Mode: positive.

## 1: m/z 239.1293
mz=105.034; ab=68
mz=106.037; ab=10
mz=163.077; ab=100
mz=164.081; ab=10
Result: Likely formula C13H18O4 ([M+H]+, ion C13H19O4+). Likely class: Benzene and substituted derivatives. tR 3.5 min.
Peak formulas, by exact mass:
  105.034: C7H5O+
  163.077: C10H11O2+
Possible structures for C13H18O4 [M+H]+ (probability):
  1-(2-hydroxypropoxy)propan-2-yl benzoate, CC(O)COCC(C)OC(=O)c1ccccc1, p=30%
  3-(3-hydroxypropoxy)propyl benzoate, O=C(OCCCOCCCO)c1ccccc1, p=12%
  2-(2-hydroxypropoxy)propyl benzoate, CC(O)COC(C)COC(=O)c1ccccc1, p=6%
  1-(1-hydroxypropan-2-yloxy)propan-2-yl benzoate, CC(CO)OCC(C)OC(=O)c1ccccc1, p=6%
  2-(1-hydroxypropan-2-yloxy)propyl benzoate, CC(CO)OC(C)COC(=O)c1ccccc1, p=3%
  none of these, p=43%

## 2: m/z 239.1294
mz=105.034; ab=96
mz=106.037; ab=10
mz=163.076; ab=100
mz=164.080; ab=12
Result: Likely formula C13H18O4 ([M+H]+, ion C13H19O4+). tR 3.5 min.
Peak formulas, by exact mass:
  105.034: C7H5O+
  163.076: C10H11O2+
Possible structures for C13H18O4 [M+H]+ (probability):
  1-(2-hydroxypropoxy)propan-2-yl benzoate, CC(O)COCC(C)OC(=O)c1ccccc1, p=30%
  3-(3-hydroxypropoxy)propyl benzoate, O=C(OCCCOCCCO)c1ccccc1, p=12%
  2-(2-hydroxypropoxy)propyl benzoate, CC(O)COC(C)COC(=O)c1ccccc1, p=6%
  1-(1-hydroxypropan-2-yloxy)propan-2-yl benzoate, CC(CO)OCC(C)OC(=O)c1ccccc1, p=6%
  2-(1-hydroxypropan-2-yloxy)propyl benzoate, CC(CO)OC(C)COC(=O)c1ccccc1, p=3%
  none of these, p=43%

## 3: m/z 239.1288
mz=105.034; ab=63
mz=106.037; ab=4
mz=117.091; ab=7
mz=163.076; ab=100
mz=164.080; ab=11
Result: Likely formula C13H18O4 ([M+H]+, ion C13H19O4+). Likely class: Benzene and substituted derivatives. tR 3.6 min.
Peak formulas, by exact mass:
  105.034: C7H5O+
  117.091: C6H13O2+
  163.076: C10H11O2+
Possible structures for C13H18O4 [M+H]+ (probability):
  1-(2-hydroxypropoxy)propan-2-yl benzoate, CC(O)COCC(C)OC(=O)c1ccccc1, p=30%
  3-(3-hydroxypropoxy)propyl benzoate, O=C(OCCCOCCCO)c1ccccc1, p=12%
  2-(2-hydroxypropoxy)propyl benzoate, CC(O)COC(C)COC(=O)c1ccccc1, p=6%
  1-(1-hydroxypropan-2-yloxy)propan-2-yl benzoate, CC(CO)OCC(C)OC(=O)c1ccccc1, p=6%
  2-(1-hydroxypropan-2-yloxy)propyl benzoate, CC(CO)OC(C)COC(=O)c1ccccc1, p=3%
  none of these, p=43%

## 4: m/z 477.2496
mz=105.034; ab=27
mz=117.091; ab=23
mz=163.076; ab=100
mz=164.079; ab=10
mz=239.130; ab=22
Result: Composition C26H37O8+; not identified further. Likely class: Benzene and substituted derivatives. tR 3.6 min.
Peak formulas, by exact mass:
  105.034: C7H5O+
  117.091: C6H13O2+
  163.076: C10H11O2+
  239.130: C13H19O4+
Possible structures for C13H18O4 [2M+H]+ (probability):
  1-(2-hydroxypropoxy)propan-2-yl benzoate, CC(O)COCC(C)OC(=O)c1ccccc1, p=30%
  3-(3-hydroxypropoxy)propyl benzoate, O=C(OCCCOCCCO)c1ccccc1, p=12%
  1-(1-hydroxypropan-2-yloxy)propan-2-yl benzoate, CC(CO)OCC(C)OC(=O)c1ccccc1, p=8%
  2-(2-hydroxypropoxy)propyl benzoate, CC(O)COC(C)COC(=O)c1ccccc1, p=7%
  none of these, p=43%

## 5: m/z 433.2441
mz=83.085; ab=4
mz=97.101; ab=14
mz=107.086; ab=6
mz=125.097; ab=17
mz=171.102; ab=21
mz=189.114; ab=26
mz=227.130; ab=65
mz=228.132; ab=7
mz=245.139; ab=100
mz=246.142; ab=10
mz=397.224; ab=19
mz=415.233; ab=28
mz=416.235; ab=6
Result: Tentative composition C21H37O9+. tR 3.6 min.
Peak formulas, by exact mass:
  83.085: C6H11+
  97.101: C7H13+
  107.086: C8H11+
  125.097: C8H13O+
  171.102: C9H15O3+
  189.114: C9H17O4+
  227.130: C12H19O4+
  245.139: C12H21O5+
  397.224: C21H33O7+
  415.233: C21H35O8+

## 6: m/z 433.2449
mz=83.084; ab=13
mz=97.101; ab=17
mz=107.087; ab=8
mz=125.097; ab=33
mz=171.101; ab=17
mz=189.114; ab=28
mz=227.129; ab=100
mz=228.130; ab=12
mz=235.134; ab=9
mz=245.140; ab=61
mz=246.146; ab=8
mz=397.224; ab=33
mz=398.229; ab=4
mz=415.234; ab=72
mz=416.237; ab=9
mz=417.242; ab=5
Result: Tentative composition C21H37O9+. tR 3.7 min.
Peak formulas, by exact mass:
  97.101: C7H13+
  107.087: C8H11+
  125.097: C8H13O+
  189.114: C9H17O4+
  227.129: C12H19O4+
  235.134: C14H19O3+
  245.140: C12H21O5+
  397.224: C21H33O7+
  415.234: C21H35O8+

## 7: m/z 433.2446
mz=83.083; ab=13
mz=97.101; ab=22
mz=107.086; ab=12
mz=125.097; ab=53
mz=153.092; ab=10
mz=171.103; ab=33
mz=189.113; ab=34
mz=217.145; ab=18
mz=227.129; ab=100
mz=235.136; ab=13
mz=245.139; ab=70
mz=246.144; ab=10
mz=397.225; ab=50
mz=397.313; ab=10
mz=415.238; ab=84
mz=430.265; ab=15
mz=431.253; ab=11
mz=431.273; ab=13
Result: Tentative composition C21H37O9+. tR 3.7 min.
Peak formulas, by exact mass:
  97.101: C7H13+
  107.086: C8H11+
  125.097: C8H13O+
  153.092: C9H13O2+
  171.103: C9H15O3+
  189.113: C9H17O4+
  217.145: C11H21O4+
  227.129: C12H19O4+
  245.139: C12H21O5+
  397.225: C21H33O7+

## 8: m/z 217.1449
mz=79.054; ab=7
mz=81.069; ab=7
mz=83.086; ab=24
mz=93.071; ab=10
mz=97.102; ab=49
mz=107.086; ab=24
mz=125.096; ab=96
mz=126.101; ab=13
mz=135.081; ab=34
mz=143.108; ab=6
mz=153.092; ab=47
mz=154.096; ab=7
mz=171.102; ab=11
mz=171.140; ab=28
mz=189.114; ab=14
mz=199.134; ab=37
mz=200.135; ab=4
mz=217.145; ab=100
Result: Composition C11H21O4+; not identified further. tR 3.7 min.
Peak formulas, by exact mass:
  83.086: C6H11+
  93.071: C7H9+
  97.102: C7H13+
  107.086: C8H11+
  125.096: C8H13O+
  135.081: C9H11O+
  143.108: C8H15O2+
  153.092: C9H13O2+
  171.102: C9H15O3+
  189.114: C9H17O4+
  199.134: C11H19O3+
  217.145: precursor

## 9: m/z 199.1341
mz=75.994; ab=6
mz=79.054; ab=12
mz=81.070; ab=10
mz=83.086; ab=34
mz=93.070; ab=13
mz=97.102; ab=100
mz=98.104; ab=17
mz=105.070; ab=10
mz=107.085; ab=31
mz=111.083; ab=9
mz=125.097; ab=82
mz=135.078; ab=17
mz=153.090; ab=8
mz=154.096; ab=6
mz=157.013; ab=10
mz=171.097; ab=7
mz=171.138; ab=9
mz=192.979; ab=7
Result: Composition C11H19O3+; not identified further. tR 3.7 min.
Peak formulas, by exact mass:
  79.054: C6H7+
  81.070: C6H9+
  83.086: C6H11+
  93.070: C7H9+
  97.102: C7H13+
  105.070: C8H9+
  107.085: C8H11+
  125.097: C8H13O+
  171.138: C10H19O2+
Possible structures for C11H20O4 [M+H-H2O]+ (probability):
  azelaic acid monoethyl ester, CCOC(=O)CCCCCCCC(=O)O, p=30%
  none of these, p=70%

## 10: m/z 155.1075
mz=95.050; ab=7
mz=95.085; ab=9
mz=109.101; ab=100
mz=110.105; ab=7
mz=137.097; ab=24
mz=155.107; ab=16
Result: Composition C9H15O2+; not identified further. tR 3.8 min.
Peak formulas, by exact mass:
  95.050: C6H7O+
  95.085: C7H11+
  109.101: C8H13+
  137.097: C9H13O+
  155.107: precursor

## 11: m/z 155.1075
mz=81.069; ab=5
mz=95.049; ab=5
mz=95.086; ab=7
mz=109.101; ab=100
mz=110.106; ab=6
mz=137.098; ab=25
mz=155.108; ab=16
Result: Likely formula C9H14O2 ([M+H]+, ion C9H15O2+). tR 3.8 min.
Peak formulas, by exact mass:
  95.049: C6H7O+
  95.086: C7H11+
  109.101: C8H13+
  137.098: C9H13O+
  155.108: precursor
Possible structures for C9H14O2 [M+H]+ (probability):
  2-nonen-4-olide, CCCCCC1C=CC(=O)O1, p=43%
  2-butan-2-yl-2,3-dihydropyran-6-one, CCC(C)C1CC=CC(=O)O1, p=5%
  2-butyl-3-methyl-2H-furan-5-one, CCCCC1OC(=O)C=C1C, p=3%
  none of these, p=49%

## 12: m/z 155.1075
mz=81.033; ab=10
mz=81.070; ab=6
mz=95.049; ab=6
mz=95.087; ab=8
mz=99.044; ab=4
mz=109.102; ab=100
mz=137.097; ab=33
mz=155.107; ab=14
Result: Likely formula C9H14O2 ([M+H]+, ion C9H15O2+). tR 3.8 min.
Peak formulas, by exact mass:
  81.070: C6H9+
  95.049: C6H7O+
  95.087: C7H11+
  99.044: C5H7O2+
  109.102: C8H13+
  137.097: C9H13O+
  155.107: precursor
Possible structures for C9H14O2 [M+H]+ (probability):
  2-nonen-4-olide, CCCCCC1C=CC(=O)O1, p=43%
  2-butan-2-yl-2,3-dihydropyran-6-one, CCC(C)C1CC=CC(=O)O1, p=5%
  2-butyl-3-methyl-2H-furan-5-one, CCCCC1OC(=O)C=C1C, p=3%
  none of these, p=49%

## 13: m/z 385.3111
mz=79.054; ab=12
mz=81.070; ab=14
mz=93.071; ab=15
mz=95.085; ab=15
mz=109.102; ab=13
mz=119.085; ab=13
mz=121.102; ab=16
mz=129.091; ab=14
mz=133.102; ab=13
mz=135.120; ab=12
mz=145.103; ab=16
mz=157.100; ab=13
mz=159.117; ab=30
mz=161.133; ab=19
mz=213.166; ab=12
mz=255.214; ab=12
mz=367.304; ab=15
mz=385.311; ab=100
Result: Composition C26H41O2+; not identified further. Likely class: Steroids and steroid derivatives. tR 3.8 min.
Peak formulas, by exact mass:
  79.054: C6H7+
  81.070: C6H9+
  93.071: C7H9+
  95.085: C7H11+
  109.102: C8H13+
  121.102: C9H13+
  129.091: C7H13O2+
  133.102: C10H13+
  159.117: C12H15+
  161.133: C12H17+
  213.166: C16H21+
  385.311: precursor

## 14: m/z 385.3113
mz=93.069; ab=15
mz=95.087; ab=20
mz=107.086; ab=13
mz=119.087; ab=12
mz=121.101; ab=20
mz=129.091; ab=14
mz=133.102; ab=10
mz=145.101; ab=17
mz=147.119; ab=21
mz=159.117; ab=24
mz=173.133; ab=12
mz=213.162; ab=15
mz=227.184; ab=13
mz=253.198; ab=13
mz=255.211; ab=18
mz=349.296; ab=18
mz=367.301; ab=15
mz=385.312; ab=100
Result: Composition C26H41O2+; not identified further. tR 3.8 min.
Peak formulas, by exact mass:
  95.087: C7H11+
  107.086: C8H11+
  121.101: C9H13+
  129.091: C7H13O2+
  133.102: C10H13+
  159.117: C12H15+
  173.133: C13H17+
  253.198: C19H25+
  255.211: C19H27+
  367.301: C26H39O+
  385.312: precursor

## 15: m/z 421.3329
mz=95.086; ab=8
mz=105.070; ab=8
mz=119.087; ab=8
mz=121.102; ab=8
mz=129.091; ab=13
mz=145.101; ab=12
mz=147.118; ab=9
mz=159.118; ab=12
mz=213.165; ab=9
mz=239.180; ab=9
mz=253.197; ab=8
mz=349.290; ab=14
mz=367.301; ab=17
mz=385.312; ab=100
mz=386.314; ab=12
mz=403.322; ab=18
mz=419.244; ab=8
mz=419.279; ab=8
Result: Composition C26H45O4+; not identified further. tR 3.8 min.
Peak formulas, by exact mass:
  95.086: C7H11+
  105.070: C8H9+
  121.102: C9H13+
  145.101: C11H13+
  147.118: C11H15+
  159.118: C12H15+
  213.165: C16H21+
  349.290: C26H37+
  367.301: C26H39O+
  385.312: C26H41O2+
  403.322: C26H43O3+

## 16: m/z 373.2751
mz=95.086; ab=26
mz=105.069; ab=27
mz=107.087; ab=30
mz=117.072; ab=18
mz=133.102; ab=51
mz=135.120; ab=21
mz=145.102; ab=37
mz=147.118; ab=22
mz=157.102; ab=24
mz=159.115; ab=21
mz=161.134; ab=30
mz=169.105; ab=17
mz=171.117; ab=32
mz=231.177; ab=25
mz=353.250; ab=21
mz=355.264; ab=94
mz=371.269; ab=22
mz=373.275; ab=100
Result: Composition C24H37O3+; not identified further. tR 3.9 min.
Peak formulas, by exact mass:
  95.086: C7H11+
  107.087: C8H11+
  133.102: C10H13+
  145.102: C11H13+
  147.118: C11H15+
  157.102: C12H13+
  161.134: C12H17+
  171.117: C13H15+
  231.177: C16H23O+
  355.264: C24H35O2+

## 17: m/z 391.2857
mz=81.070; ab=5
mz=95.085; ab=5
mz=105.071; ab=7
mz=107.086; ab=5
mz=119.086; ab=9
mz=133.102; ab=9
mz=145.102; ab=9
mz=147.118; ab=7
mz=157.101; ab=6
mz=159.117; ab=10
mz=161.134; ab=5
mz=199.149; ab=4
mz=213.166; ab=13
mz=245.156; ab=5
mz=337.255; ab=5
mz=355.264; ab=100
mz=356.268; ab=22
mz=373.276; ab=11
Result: C24H40O5, seen as [M+H-H2O]+. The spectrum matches cholic acid, C(C)(CCC(=O)O)C1CCC2C3C(O)CC4CC(O)CCC4(C)C3CC(O)C12C (MSI level 2). Ambiguous: CC(CCC(=O)O)C1CCC2(O)C3C(O)CC4CC(O)CCC4(C)C3CCC12C fits too. tR 3.9 min.
Peak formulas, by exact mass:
  105.071: C8H9+
  107.086: C8H11+
  119.086: C9H11+
  133.102: C10H13+
  145.102: C11H13+
  147.118: C11H15+
  159.117: C12H15+
  161.134: C12H17+
  199.149: C15H19+
  213.166: C16H21+
  245.156: C16H21O2+
  337.255: C24H33O+
  355.264: C24H35O2+
  373.276: C24H37O3+

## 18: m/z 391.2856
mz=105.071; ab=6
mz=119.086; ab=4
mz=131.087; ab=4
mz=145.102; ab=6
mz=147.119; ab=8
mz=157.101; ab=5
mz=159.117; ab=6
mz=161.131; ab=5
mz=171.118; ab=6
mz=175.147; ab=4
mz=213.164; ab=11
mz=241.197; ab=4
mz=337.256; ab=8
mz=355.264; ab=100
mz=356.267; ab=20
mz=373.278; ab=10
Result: Neutral formula C24H40O5 ([M+H-H2O]+); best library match cholic acid, SMILES CC(CCC(=O)O)C1CCC2C3C(O)CC4CC(O)CCC4(C)C3CC(O)C12C. Could also be 1beta,3alpha,7alpha-Trihydroxy-5beta-cholan-24-oic Acid (CC(CCC(=O)O)C1CCC2C3C(O)CC4CC(O)CC(O)C4(C)C3CCC12C). tR 3.9 min.
Peak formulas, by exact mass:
  105.071: C8H9+
  119.086: C9H11+
  131.087: C10H11+
  145.102: C11H13+
  159.117: C12H15+
  171.118: C13H15+
  241.197: C18H25+
  337.256: C24H33O+
  355.264: C24H35O2+

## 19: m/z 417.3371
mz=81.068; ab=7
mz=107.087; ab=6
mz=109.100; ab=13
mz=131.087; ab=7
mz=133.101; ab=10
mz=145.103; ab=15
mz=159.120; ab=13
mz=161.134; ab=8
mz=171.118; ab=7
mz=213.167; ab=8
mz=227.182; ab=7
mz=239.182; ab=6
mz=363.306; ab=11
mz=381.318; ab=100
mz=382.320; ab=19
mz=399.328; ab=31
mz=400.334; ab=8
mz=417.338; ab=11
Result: Composition C27H45O3+; not identified further. tR 4.0 min.
Peak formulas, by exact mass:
  107.087: C8H11+
  131.087: C10H11+
  133.101: C10H13+
  171.118: C13H15+
  227.182: C17H23+
  363.306: C27H39+
  381.318: C27H41O+
  399.328: C27H43O2+
  417.338: precursor

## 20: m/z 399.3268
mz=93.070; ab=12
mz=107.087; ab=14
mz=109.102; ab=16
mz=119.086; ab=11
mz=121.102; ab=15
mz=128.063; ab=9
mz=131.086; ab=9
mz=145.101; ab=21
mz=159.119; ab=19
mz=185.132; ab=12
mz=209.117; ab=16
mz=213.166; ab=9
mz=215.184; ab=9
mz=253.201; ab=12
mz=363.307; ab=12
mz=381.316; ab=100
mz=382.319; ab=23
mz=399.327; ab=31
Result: Composition C27H43O2+; not identified further. tR 4.0 min.
Peak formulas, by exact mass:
  93.070: C7H9+
  107.087: C8H11+
  109.102: C8H13+
  119.086: C9H11+
  121.102: C9H13+
  131.086: C10H11+
  145.101: C11H13+
  363.307: C27H39+
  381.316: C27H41O+
  399.327: precursor
Possible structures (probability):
  Secalciferol, C=C1CCC(O)CC1=CC=C1CCCC2(C)C1CCC2C(C)CCC(O)C(C)(C)O as [M+H-H2O]+, p=30%
  CC1=C(C=CC2=CCCC3(C)C2CCC3C(C)CCCC(C)C)CC(O)CC1=O as [M+H]+, p=9%
  C=C1CCC(O)CC1=CC=C1CCCC2(C)C1CCC2C(C)CCCC(C)(O)CO as [M+H-H2O]+, p=7%
  C=C1C(=CC=C2C=CCC3(C)C2CCC3C(C)CCCC(C)(C)O)CCCC1O as [M+H]+, p=6%
  none of these, p=48%

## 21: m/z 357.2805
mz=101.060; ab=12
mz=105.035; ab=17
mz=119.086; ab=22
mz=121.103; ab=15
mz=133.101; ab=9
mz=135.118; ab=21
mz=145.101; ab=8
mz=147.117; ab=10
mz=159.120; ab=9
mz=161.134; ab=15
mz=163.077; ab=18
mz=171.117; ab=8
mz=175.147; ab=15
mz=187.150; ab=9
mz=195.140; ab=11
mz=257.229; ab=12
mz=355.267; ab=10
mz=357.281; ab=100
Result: Composition C24H37O2+; not identified further. tR 4.1 min.
Peak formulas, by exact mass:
  101.060: C5H9O2+
  105.035: C7H5O+
  119.086: C9H11+
  121.103: C9H13+
  133.101: C10H13+
  135.118: C10H15+
  147.117: C11H15+
  161.134: C12H17+
  163.077: C10H11O2+
  171.117: C13H15+
  187.150: C14H19+
  257.229: C19H29+
  357.281: precursor

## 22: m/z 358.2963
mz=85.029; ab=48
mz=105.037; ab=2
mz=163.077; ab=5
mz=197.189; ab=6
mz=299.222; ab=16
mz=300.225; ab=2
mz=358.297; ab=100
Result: Composition C20H40NO4+; not identified further. Likely class: Fatty Acyls. tR 4.3 min.
Peak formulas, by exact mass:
  85.029: C4H5O2+
  163.077: C10H11O2+
  299.222: C17H31O4+
  358.297: precursor

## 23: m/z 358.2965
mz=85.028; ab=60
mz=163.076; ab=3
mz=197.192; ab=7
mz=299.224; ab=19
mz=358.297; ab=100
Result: Lipid: CAR 13:0 (C20H39NO4, [M+H]+). tR 4.4 min.
Peak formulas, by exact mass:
  85.028: C4H5O2+
  163.076: C10H11O2+
  197.192: C13H25O+
  299.224: C17H31O4+
  358.297: precursor

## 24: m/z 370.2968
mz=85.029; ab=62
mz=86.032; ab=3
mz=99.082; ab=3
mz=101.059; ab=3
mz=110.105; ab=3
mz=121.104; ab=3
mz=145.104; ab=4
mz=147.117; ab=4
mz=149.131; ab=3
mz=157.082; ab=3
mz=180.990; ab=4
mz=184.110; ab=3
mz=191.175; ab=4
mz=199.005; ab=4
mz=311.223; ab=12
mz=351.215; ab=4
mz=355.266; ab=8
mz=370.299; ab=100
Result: Composition C21H40NO4+; not identified further. tR 4.4 min.
Peak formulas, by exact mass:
  85.029: C4H5O2+
  99.082: C6H11O+
  147.117: C11H15+
  311.223: C18H31O4+
  370.299: precursor

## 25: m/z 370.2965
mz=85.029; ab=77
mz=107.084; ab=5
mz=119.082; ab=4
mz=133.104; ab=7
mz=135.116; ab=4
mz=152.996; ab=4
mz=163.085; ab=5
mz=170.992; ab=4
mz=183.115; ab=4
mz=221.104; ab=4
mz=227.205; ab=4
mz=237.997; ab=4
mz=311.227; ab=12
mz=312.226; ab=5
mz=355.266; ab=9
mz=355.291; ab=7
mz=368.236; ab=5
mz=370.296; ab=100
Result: Composition C21H40NO4+; not identified further. tR 4.5 min.
Peak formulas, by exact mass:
  85.029: C4H5O2+
  370.296: precursor

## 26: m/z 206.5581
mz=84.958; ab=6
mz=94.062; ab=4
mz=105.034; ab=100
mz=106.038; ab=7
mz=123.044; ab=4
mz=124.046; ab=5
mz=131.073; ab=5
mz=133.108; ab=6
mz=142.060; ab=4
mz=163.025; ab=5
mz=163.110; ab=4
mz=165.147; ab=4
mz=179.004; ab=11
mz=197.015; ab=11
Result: No confident match or formula. tR 4.8 min.

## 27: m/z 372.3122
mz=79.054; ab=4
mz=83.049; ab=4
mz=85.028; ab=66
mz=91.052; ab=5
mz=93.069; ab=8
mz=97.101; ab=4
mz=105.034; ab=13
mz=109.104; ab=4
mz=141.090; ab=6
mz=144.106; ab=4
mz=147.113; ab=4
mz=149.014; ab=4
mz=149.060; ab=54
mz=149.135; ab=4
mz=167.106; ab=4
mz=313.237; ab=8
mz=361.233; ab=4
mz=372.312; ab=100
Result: Composition C21H42NO4+; not identified further. tR 4.8 min.
Peak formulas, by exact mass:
  83.049: C5H7O+
  85.028: C4H5O2+
  93.069: C7H9+
  105.034: C7H5O+
  149.060: C9H9O2+
  372.312: precursor

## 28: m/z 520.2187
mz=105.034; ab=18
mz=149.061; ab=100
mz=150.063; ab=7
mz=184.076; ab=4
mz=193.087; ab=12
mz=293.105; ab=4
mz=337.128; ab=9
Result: Likely formula C26H30O10 ([M+NH4]+, ion C26H34NO10+). Likely class: Benzene and substituted derivatives. tR 4.9 min.
Peak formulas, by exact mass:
  105.034: C7H5O+
  149.061: C9H9O2+
  193.087: C11H13O3+
  293.105: C15H17O6+
  337.128: C17H21O7+
Possible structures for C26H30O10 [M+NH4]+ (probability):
  O=C(CCC(=O)OCCOCCOC(=O)c1ccccc1)OCCOCCOC(=O)c1ccccc1 (in silico), p=23%
  none of these, p=77%

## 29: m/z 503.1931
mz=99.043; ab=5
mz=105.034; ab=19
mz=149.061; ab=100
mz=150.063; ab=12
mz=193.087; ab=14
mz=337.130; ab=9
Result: Likely formula C26H30O10 ([M+H]+, ion C26H31O10+). tR 4.9 min.
Peak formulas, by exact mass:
  105.034: C7H5O+
  149.061: C9H9O2+
  193.087: C11H13O3+
  337.130: C17H21O7+
Possible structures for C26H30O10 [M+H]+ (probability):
  O=C(CCC(=O)OCCOCCOC(=O)c1ccccc1)OCCOCCOC(=O)c1ccccc1 (in silico), p=22%
  none of these, p=78%

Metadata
Organism or sample type: Homo sapiens
Instrument: maXis
Preparation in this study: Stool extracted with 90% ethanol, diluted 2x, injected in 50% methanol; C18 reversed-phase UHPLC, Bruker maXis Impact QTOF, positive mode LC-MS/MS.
Material: stool
Clinical group: rotavirus vaccine non-responder
Cesarean delivery: No
Extract: 90% ethanol
Treatment: antibiotic use: Never
Study: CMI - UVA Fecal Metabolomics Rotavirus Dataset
Tags: CMI, GNPS, Fecal, Metabolomics
